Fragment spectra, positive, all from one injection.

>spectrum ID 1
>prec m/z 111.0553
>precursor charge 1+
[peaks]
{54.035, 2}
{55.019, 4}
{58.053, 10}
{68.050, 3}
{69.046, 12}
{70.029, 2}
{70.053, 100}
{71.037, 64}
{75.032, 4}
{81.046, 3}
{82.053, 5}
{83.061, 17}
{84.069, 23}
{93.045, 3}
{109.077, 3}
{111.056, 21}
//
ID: Composition C5H7N2O+; not identified further. Estimated probability 0.96. Eluted at 727 s.
Annotated peaks: 69.046 C3H5N2+ loss of C2H2O | 83.061 C4H7N2+ loss of CO | 111.056 C5H7N2O+ (precursor)

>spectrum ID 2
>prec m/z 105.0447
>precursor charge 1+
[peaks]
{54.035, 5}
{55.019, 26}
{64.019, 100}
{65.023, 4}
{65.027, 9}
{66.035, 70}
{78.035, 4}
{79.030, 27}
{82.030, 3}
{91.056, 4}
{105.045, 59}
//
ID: Best ion formula, uncertain: C6H5N2+. Estimated probability 0.75. Eluted at 729 s.
Annotated peaks: 64.019 C4H2N+ loss of C2H3N | 66.035 C4H4N+ loss of C2HN | 78.035 C5H4N+ loss of HCN | 79.030 C4H3N2+ loss of C2H2 | 105.045 C6H5N2+ (precursor)

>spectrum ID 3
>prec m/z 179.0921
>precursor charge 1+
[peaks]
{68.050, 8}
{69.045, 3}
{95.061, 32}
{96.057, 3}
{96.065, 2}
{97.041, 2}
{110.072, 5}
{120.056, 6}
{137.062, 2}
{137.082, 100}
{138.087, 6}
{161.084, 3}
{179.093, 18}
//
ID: Ion C8H11N4O+, likely [M+H]+ of C8H10N4O; structure open. Estimated probability 0.91. Eluted at 731 s.
Annotated peaks: 68.050 C4H6N+ | 95.061 C5H7N2+ loss of C3H4N2O | 110.072 C5H8N3+ loss of C3H3NO | 120.056 C6H6N3+ loss of C2H5NO | 137.082 C6H9N4+ loss of C2H2O | 179.093 C8H11N4O+ (precursor)

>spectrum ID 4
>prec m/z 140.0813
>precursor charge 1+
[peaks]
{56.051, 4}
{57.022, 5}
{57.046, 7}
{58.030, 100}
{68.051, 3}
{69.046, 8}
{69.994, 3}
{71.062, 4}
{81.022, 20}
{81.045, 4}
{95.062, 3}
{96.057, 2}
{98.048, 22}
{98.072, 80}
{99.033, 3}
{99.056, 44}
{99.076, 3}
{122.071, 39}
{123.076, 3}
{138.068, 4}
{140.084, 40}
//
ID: Composition C6H10N3O+; not identified further. Class: Organonitrogen compounds. Estimated probability 0.98. Eluted at 731 s.
Annotated peaks: 56.051 C3H6N+ loss of C3H4N2O | 57.046 C2H5N2+ loss of C4H5NO | 58.030 C2H4NO+ loss of C4H6N2 | 69.046 C3H5N2+ loss of C3H5NO | 71.062 C3H7N2+ loss of C3H3NO | 81.045 C4H5N2+ loss of C2H5NO | 98.072 C4H8N3+ loss of C2H2O | 99.056 C4H7N2O+ loss of C2H3N | 122.071 C6H8N3+ loss of H2O | 140.084 C6H10N3O+ (precursor)

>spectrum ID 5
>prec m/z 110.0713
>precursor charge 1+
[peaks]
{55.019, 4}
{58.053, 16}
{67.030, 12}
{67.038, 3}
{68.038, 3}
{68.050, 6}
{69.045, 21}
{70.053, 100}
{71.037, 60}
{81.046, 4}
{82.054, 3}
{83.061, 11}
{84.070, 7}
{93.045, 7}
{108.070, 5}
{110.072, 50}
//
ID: Ion C5H8N3+, likely [M+H]+ of C5H7N3; structure open. Estimated probability 0.93. Eluted at 732 s.
Annotated peaks: 67.030 C3H3N2+ loss of C2H5N | 68.050 C4H6N+ loss of CH2N2 | 69.045 C3H5N2+ loss of C2H3N | 81.046 C4H5N2+ loss of CH3N | 83.061 C4H7N2+ loss of HCN | 93.045 C5H5N2+ loss of NH3 | 110.072 C5H8N3+ (precursor)

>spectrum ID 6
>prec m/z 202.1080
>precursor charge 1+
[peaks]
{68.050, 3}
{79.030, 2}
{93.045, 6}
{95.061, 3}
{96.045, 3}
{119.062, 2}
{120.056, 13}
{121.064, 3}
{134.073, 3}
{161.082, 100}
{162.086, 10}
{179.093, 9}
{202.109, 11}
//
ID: Composition C10H12N5+; not identified further. Estimated probability 1.00. Eluted at 732 s.
Annotated peaks: 93.045 C5H5N2+ | 120.056 C6H6N3+ loss of C4H6N2 | 161.082 C8H9N4+ loss of C2H3N | 202.109 C10H12N5+ (precursor)

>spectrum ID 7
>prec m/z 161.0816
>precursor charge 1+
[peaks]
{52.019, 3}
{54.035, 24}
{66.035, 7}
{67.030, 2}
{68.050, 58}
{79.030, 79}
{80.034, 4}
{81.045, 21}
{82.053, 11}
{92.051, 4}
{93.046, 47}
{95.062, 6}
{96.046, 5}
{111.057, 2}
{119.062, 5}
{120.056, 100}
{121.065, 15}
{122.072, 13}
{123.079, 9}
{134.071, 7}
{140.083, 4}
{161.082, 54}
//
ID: Composition C8H9N4+; not identified further. Estimated probability 1.00. Eluted at 732 s.
Annotated peaks: 54.035 C3H4N+ | 66.035 C4H4N+ loss of C4H5N3 | 68.050 C4H6N+ loss of C4H3N3 | 79.030 C4H3N2+ loss of C4H6N2 | 81.045 C4H5N2+ loss of C4H4N2 | 93.046 C5H5N2+ loss of C3H4N2 | 95.062 C5H7N2+ loss of C3H2N2 | 119.062 C7H7N2+ loss of CH2N2 | 120.056 C6H6N3+ loss of C2H3N | 122.072 C6H8N3+ loss of C2HN | 134.071 C7H8N3+ loss of HCN | 161.082 C8H9N4+ (precursor)

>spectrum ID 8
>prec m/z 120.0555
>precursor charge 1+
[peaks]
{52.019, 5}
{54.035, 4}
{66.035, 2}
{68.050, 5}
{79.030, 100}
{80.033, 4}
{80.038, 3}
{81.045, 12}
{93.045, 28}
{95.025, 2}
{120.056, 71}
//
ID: Composition C6H6N3+; not identified further. Estimated probability 1.00. Eluted at 733 s.
Annotated peaks: 52.019 C3H2N+ loss of C3H4N2 | 79.030 C4H3N2+ loss of C2H3N | 81.045 C4H5N2+ loss of C2HN | 93.045 C5H5N2+ loss of HCN | 120.056 C6H6N3+ (precursor)

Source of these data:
Organism listed for the study: Law enforcement seizures, Powder
Sample: material: seized new psychoactive substance powder dissolved in methanol; extract: methanol
Project: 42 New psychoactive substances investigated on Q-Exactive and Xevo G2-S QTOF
